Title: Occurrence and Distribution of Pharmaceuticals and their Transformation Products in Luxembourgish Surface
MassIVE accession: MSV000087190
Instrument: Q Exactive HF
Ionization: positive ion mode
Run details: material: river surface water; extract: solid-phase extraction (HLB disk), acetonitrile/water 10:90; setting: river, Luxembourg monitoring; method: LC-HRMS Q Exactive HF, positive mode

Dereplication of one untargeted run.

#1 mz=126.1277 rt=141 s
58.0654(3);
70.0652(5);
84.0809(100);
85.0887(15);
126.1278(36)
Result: Composition C8H16N+; not identified further. Class: Organonitrogen compounds.
Assigned peaks: 126.1278 precursor; 84.0809 C5H10N+ (loss of C3H6); 70.0652 C4H8N+ (loss of C4H8)
Possible structures for C8H16N [M]+ (probability): dimethyl-bis(prop-2-enyl)azanium, C=CC[N+](C)(C)CC=C 0.40; other 0.60

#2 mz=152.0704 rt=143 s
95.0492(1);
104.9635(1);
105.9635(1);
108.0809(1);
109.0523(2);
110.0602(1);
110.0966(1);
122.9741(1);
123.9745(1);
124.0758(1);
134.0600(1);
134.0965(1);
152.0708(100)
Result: Composition C8H10NO2+; not identified further.
Assigned peaks: 152.0708 precursor; 134.0600 C8H8NO+ (loss of H2O); 124.0758 C7H10NO+ (loss of CO); 110.0602 C6H8NO+ (loss of C2H2O); 109.0523 C6H7NO+•; 108.0809 C7H10N+ (loss of CO2); 95.0492 C6H7O+ (loss of C2H3NO)

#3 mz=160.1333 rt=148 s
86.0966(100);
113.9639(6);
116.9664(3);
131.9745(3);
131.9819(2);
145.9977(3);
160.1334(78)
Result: Composition C8H18NO2+; not identified further.
Assigned peaks: 160.1334 precursor; 86.0966 C5H12N+ (loss of C3H6O2)

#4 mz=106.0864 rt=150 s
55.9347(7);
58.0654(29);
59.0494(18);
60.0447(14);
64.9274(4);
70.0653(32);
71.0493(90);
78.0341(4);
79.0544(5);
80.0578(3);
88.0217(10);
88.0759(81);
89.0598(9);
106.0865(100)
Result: Ion C4H12NO2+, likely [M+H]+ of C4H11NO2; structure open. Class: Organooxygen compounds.
Assigned peaks: 106.0865 precursor; 89.0598 C4H9O2+ (loss of NH3); 88.0759 C4H10NO+ (loss of H2O); 71.0493 C4H7O+ (loss of H2O + NH3); 70.0653 C4H8N+ (loss of 2 H2O); 60.0447 C2H6NO+ (loss of C2H6O); 59.0494 C3H7O+ (loss of CH5NO); 58.0654 C3H8N+ (loss of CH4O2)
Possible structures for C4H11NO2 [M+H]+ (probability): 2-Amino-2-methyl-1,3-propanediol, CC(N)(CO)CO 0.45; Threoninol, CC(O)C(N)CO 0.03; other 0.52

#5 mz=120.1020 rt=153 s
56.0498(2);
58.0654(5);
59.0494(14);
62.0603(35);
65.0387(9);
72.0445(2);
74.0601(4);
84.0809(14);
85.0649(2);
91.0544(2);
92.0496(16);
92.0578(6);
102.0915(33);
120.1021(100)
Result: Ion C5H14NO2+, likely [M+H]+ of C5H13NO2; structure open. Class: Organonitrogen compounds.
Assigned peaks: 120.1021 precursor; 102.0915 C5H12NO+ (loss of H2O); 85.0649 C5H9O+ (loss of H2O + NH3); 84.0809 C5H10N+ (loss of 2 H2O); 74.0601 C3H8NO+ (loss of C2H6O); 72.0445 C3H6NO+ (loss of C2H8O); 62.0603 C2H8NO+ (loss of C3H6O); 59.0494 C3H7O+ (loss of C2H7NO); 58.0654 C3H8N+ (loss of C2H6O2); 56.0498 C3H6N+ (loss of C2H8O2)
Possible structures for C5H13NO2 [M+H]+ (probability): 2-(2-hydroxyethylamino)propan-1-ol, CC(CO)NCCO 0.41; 1-(2-hydroxyethylamino)propan-1-ol, CCC(O)NCCO 0.03; other 0.56

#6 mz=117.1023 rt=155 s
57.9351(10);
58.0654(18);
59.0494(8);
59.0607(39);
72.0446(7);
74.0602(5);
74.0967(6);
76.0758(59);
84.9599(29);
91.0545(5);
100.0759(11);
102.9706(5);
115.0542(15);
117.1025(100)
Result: Composition C5H13N2O+; not identified further.
Assigned peaks: 117.1025 precursor; 100.0759 C5H10NO+ (loss of NH3); 76.0758 C3H10NO+ (loss of C2H3N); 74.0967 C4H12N+ (loss of HNCO); 74.0602 C3H8NO+ (loss of C2H5N); 72.0446 C3H6NO+ (loss of C2H7N); 59.0607 C2H7N2+ (loss of C3H6O); 59.0494 C3H7O+ (loss of C2H6N2); 58.0654 C3H8N+ (loss of C2H5NO)

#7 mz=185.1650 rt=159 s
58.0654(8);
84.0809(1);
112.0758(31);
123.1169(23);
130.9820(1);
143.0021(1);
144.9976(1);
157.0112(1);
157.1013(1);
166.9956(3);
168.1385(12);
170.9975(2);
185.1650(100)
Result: Composition C10H21N2O+; not identified further.
Assigned peaks: 185.1650 precursor; 168.1385 C10H18NO+ (loss of NH3); 123.1169 C9H15+ (loss of CH6N2O); 112.0758 C6H10NO+ (loss of C4H11N); 58.0654 C3H8N+ (loss of C7H13NO)

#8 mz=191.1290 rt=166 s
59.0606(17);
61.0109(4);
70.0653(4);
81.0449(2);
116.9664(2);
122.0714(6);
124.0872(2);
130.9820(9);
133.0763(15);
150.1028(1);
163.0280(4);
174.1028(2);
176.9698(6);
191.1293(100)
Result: Composition C10H15N4+; not identified further.
Assigned peaks: 191.1293 precursor; 174.1028 C10H12N3+ (loss of NH3); 150.1028 C8H12N3+ (loss of C2H3N); 133.0763 C8H9N2+ (loss of C2H6N2); 124.0872 C6H10N3+ (loss of C4H5N); 122.0714 C6H8N3+ (loss of C4H7N); 81.0449 C4H5N2+ (loss of C6H10N2); 70.0653 C4H8N+ (loss of C6H7N3); 59.0606 C2H7N2+ (loss of C8H8N2)

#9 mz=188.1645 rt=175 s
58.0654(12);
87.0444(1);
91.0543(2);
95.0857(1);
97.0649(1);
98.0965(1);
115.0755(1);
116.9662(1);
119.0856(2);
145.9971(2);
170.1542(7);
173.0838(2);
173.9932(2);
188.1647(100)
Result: Composition C10H22NO2+; not identified further.
Assigned peaks: 188.1647 precursor; 170.1542 C10H20NO+ (loss of H2O); 115.0755 C6H11O2+ (loss of C4H11N); 98.0965 C6H12N+ (loss of C4H10O2); 97.0649 C6H9O+ (loss of C4H13NO); 95.0857 C7H11+ (loss of C3H11NO2); 91.0543 C7H7+ (loss of C3H15NO2); 87.0444 C4H7O2+ (loss of C6H15N); 58.0654 C3H8N+ (loss of C7H14O2)

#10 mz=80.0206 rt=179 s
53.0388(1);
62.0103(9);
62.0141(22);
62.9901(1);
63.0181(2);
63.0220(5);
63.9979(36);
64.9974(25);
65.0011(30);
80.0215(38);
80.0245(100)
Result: Not annotated.

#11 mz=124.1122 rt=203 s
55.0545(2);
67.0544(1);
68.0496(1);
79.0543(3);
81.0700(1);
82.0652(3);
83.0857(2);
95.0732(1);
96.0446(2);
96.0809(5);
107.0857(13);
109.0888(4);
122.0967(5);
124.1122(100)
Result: Composition C8H14N+; not identified further.
Assigned peaks: 124.1122 precursor; 107.0857 C8H11+ (loss of NH3); 96.0809 C6H10N+ (loss of C2H4); 83.0857 C6H11+ (loss of C2H3N); 82.0652 C5H8N+ (loss of C3H6); 81.0700 C6H9+ (loss of C2H5N); 79.0543 C6H7+ (loss of C2H7N); 68.0496 C4H6N+ (loss of C4H8); 67.0544 C5H7+ (loss of C3H7N); 55.0545 C4H7+ (loss of C4H7N)

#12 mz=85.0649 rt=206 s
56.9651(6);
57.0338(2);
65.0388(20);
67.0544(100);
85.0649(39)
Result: Ion C5H9O+, likely [M+H]+ of C5H8O; structure open.
Assigned peaks: 85.0649 precursor; 67.0544 C5H7+ (loss of H2O)
Possible structures for C5H8O [M+H]+ (probability): Cyclopentanone, O=C1CCCC1 0.33; other 0.67

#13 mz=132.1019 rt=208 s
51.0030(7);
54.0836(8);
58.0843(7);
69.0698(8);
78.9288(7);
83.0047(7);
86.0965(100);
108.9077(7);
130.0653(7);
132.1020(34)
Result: Ion C6H14NO2+, likely [M+H]+ of C6H13NO2; structure open. Class: Carboxylic acids and derivatives.
Assigned peaks: 132.1020 precursor; 86.0965 C5H12N+ (loss of CH2O2); 69.0698 C5H9+ (loss of CH5NO2)
Possible structures for C6H13NO2 [M+H]+ (probability): Leucine, CC(C)CC(N)C(=O)O 0.38; Norleucine, CCCCC(N)C(=O)O 0.09; other 0.53

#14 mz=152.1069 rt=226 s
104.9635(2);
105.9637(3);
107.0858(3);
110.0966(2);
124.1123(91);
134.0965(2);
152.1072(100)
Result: Composition C9H14NO+; not identified further.
Assigned peaks: 152.1072 precursor; 124.1123 C8H14N+ (loss of CO)

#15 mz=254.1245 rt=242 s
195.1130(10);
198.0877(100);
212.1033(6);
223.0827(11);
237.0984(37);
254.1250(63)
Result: Ion C10H16N5O3+, likely [M+H]+ of C10H15N5O3; structure open.
Assigned peaks: 254.1250 precursor; 237.0984 C10H13N4O3+ (loss of NH3); 223.0827 C9H11N4O3+ (loss of CH5N); 212.1033 C9H14N3O3+ (loss of CH2N2); 198.0877 C8H12N3O3+ (loss of C2H4N2)

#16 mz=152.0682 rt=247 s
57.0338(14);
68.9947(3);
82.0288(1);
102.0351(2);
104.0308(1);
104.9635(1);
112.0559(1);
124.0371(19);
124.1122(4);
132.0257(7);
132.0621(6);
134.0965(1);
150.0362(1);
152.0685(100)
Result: Composition C6H11NNaO2+; not identified further. This ion alone may not settle the call.
Assigned peaks: 152.0685 precursor; 124.0371 C4H7NNaO2+ (loss of C2H4); 82.0288 C4H4NO+ (loss of C2H7NaO); 68.9947 CH2NaO2+ (loss of C5H9N); 57.0338 C3H5O+ (loss of C3H6NNaO)

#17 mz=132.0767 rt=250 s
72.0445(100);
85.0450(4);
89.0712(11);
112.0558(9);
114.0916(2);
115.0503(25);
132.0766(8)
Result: Ion C4H10N3O2+, likely [M+H]+ of C4H9N3O2; structure open.
Assigned peaks: 132.0766 precursor; 115.0503 C4H7N2O2+ (loss of NH3); 89.0712 C3H9N2O+ (loss of HNCO); 72.0445 C3H6NO+ (loss of CH4N2O)
Possible structures for C4H9N3O2 [M+H]+ (probability): 3-carbamoyl-1,1-dimethylurea, CN(C)C(=O)NC(N)=O 0.18; other 0.82

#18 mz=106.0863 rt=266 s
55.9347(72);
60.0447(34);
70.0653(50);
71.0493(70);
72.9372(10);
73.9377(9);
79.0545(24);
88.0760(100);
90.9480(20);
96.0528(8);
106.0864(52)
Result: Ion C4H12NO2+, likely [M+H]+ of C4H11NO2; structure open.
Assigned peaks: 106.0864 precursor; 88.0760 C4H10NO+ (loss of H2O); 71.0493 C4H7O+ (loss of H2O + NH3); 70.0653 C4H8N+ (loss of 2 H2O); 60.0447 C2H6NO+ (loss of C2H6O)
Possible structures for C4H11NO2 [M+H]+ (probability): 2-aminobutane-1,4-diol, NC(CO)CCO 0.10; 2-Amino-2-methyl-1,3-propanediol, CC(N)(CO)CO 0.10; 3-aminobutane-1,2-diol, CC(N)C(O)CO 0.05; Threoninol, CC(O)C(N)CO 0.04; 2-aminobutane-1,1-diol, CCC(N)C(O)O 0.04; other 0.67

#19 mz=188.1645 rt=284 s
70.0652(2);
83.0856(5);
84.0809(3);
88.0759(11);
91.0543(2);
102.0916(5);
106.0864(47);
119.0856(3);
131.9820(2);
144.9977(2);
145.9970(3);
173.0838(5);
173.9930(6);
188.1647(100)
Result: Ion C10H22NO2+, likely [M+H]+ of C10H21NO2; structure open. Class: Organonitrogen compounds.
Assigned peaks: 188.1647 precursor; 106.0864 C4H12NO2+ (loss of C6H10); 102.0916 C5H12NO+ (loss of C5H10O); 91.0543 C7H7+ (loss of C3H15NO2); 88.0759 C4H10NO+ (loss of C6H12O); 84.0809 C5H10N+ (loss of C5H12O2); 83.0856 C6H11+ (loss of C4H11NO2); 70.0652 C4H8N+ (loss of C6H14O2)
Possible structures for C10H21NO2 [M+H]+ (probability): Cyclohexyldiethanolamine, OCCN(CCO)C1CCCCC1 0.38; other 0.62

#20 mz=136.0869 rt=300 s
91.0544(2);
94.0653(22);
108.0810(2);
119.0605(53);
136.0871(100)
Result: Composition C7H10N3+; not identified further.
Assigned peaks: 136.0871 precursor; 119.0605 C7H7N2+ (loss of NH3); 94.0653 C6H8N+ (loss of CH2N2)

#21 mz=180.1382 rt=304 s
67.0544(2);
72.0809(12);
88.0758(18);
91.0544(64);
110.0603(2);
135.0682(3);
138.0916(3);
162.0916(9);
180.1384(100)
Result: Composition C11H18NO+; not identified further. Class: Benzene and substituted derivatives.
Assigned peaks: 180.1384 precursor; 138.0916 C8H12NO+ (loss of C3H6); 91.0544 C7H7+ (loss of C4H11NO); 88.0758 C4H10NO+ (loss of C7H8); 72.0809 C4H10N+ (loss of C7H8O)

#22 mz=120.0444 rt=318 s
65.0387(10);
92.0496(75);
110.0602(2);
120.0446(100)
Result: Composition C7H6NO+; not identified further. Possibly formed in the source.
Assigned peaks: 120.0446 precursor; 92.0496 C6H6N+ (loss of CO); 65.0387 C5H5+ (loss of C2HNO)

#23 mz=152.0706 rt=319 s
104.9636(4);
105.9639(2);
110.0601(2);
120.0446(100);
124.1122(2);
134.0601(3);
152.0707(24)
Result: Composition C8H10NO2+; not identified further.
Assigned peaks: 152.0707 precursor; 120.0446 C7H6NO+ (loss of CH4O)

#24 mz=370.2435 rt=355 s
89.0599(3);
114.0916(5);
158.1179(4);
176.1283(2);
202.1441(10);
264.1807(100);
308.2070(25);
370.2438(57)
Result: Composition C16H36NO8+; not identified further. Class: Benzene and substituted derivatives.
Assigned peaks: 370.2438 precursor; 308.2070 C14H30NO6+ (loss of C2H6O2); 264.1807 C12H26NO5+ (loss of C4H10O3); 202.1441 C10H20NO3+ (loss of C6H16O5); 114.0916 C6H12NO+

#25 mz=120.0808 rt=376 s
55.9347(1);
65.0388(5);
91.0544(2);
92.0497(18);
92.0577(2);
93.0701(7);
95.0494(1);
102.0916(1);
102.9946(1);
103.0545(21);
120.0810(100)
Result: Composition C8H10N+; not identified further. Class: Organonitrogen compounds. Possibly formed in the source.
Assigned peaks: 120.0810 precursor; 103.0545 C8H7+ (loss of NH3); 93.0701 C7H9+ (loss of HCN); 92.0497 C6H6N+ (loss of C2H4); 91.0544 C7H7+ (loss of CH3N); 65.0388 C5H5+ (loss of C3H5N)

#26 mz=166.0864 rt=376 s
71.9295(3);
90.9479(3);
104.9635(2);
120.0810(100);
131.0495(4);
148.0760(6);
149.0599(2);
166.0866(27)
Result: [M+H]+ of C9H11NO2: Phenylalanine, NC(Cc1ccccc1)C(=O)O. Class: Carboxylic acids and derivatives.
Assigned peaks: 166.0866 precursor; 148.0760 C9H10NO+ (loss of H2O); 120.0810 C8H10N+ phenylalanine immonium
Possible structures for C9H11NO2 [M+H]+ (probability): Phenylalanine, NC(Cc1ccccc1)C(=O)O 0.91; other 0.09

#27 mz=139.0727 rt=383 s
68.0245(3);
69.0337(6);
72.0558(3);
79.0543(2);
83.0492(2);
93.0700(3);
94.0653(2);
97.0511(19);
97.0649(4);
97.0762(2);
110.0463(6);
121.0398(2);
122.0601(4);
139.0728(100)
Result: Composition C4H7N6+; not identified further. Possibly formed in the source.

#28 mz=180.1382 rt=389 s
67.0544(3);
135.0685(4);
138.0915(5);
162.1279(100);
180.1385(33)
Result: Composition C11H18NO+; not identified further.
Assigned peaks: 180.1385 precursor; 162.1279 C11H16N+ (loss of H2O); 138.0915 C8H12NO+ (loss of C3H6)

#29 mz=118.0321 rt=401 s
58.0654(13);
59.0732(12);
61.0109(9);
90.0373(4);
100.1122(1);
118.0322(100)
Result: Ion C4H8NOS+, likely [M+H]+ of C4H7NOS; structure open.
Assigned peaks: 118.0322 precursor; 90.0373 C3H8NS+ (loss of CO); 61.0109 C2H5S+ (loss of C2H3NO); 58.0654 C3H8N+ (loss of COS)
Possible structures for C4H7NOS [M+H]+ (probability): azetidine-1-carbothioic S-acid, O=C(S)N1CCC1 0.10; cyclopropylcarbamothioic S-acid, O=C(S)NC1CC1 0.05; 3-methyl-1,3-thiazolidin-2-one, CN1CCSC1=O 0.04; other 0.81

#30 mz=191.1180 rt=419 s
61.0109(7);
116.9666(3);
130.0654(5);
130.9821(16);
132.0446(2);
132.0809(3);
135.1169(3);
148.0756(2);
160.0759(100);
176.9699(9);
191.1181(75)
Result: Ion C11H15N2O+, likely [M+H]+ of C11H14N2O; structure open.
Assigned peaks: 191.1181 precursor; 160.0759 C10H10NO+ (loss of CH5N); 130.0654 C9H8N+ (loss of C2H7NO)
Possible structures for C11H14N2O [M+H]+ (probability): N-Methylserotonin, CNCCc1c[nH]c2ccc(O)cc12 0.21; alline, CN1CCC2(O)c3ccccc3NC12 0.05; other 0.74

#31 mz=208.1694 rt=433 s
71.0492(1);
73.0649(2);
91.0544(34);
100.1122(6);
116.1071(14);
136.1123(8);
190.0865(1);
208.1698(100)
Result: Composition C13H22NO+; not identified further. Class: Benzene and substituted derivatives.
Assigned peaks: 208.1698 precursor; 136.1123 C9H14N+ (loss of C4H8O); 116.1071 C6H14NO+ (loss of C7H8); 100.1122 C6H14N+ (loss of C7H8O); 91.0544 C7H7+ (loss of C6H15NO); 73.0649 C4H9O+ (loss of C9H13N)
Possible structures for C13H22NO [M]+ (probability): C[N+](C)(CCCCO)Cc1ccccc1 (in silico) 0.14; CCC(O)C[N+](C)(C)Cc1ccccc1 (in silico) 0.08; other 0.78

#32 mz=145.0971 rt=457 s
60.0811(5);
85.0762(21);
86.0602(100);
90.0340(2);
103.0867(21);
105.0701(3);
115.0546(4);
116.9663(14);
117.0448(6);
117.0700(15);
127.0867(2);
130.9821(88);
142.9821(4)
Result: Ion C6H13N2O2+, likely [M+H]+ of C6H12N2O2; structure open. Class: Carboxylic acids and derivatives.
Assigned peaks: 103.0867 C4H11N2O+ (loss of C2H2O); 86.0602 C4H8NO+ (loss of C2H5NO); 85.0762 C4H9N2+ (loss of C2H4O2); 60.0811 C3H10N+ (loss of C3H3NO2)
Possible structures for C6H12N2O2 [M+H]+ (probability): N,N'-Diacetylethylenediamine, CC(=O)NCCNC(C)=O 0.38; other 0.62

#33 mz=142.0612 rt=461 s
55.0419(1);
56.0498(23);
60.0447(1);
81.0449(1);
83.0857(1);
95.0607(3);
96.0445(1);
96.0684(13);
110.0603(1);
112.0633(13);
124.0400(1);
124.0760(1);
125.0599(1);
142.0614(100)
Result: Level 2: dimetridazole | C5H7N3O2 | [M+H]+ | Cc1ncc([N+](=O)[O-])n1C. (Organoheterocyclic compounds / Azoles).
Assigned peaks: 142.0614 precursor; 81.0449 C4H5N2+ (loss of CH3NO2); 56.0498 C3H6N+ (loss of C2H2N2O2)
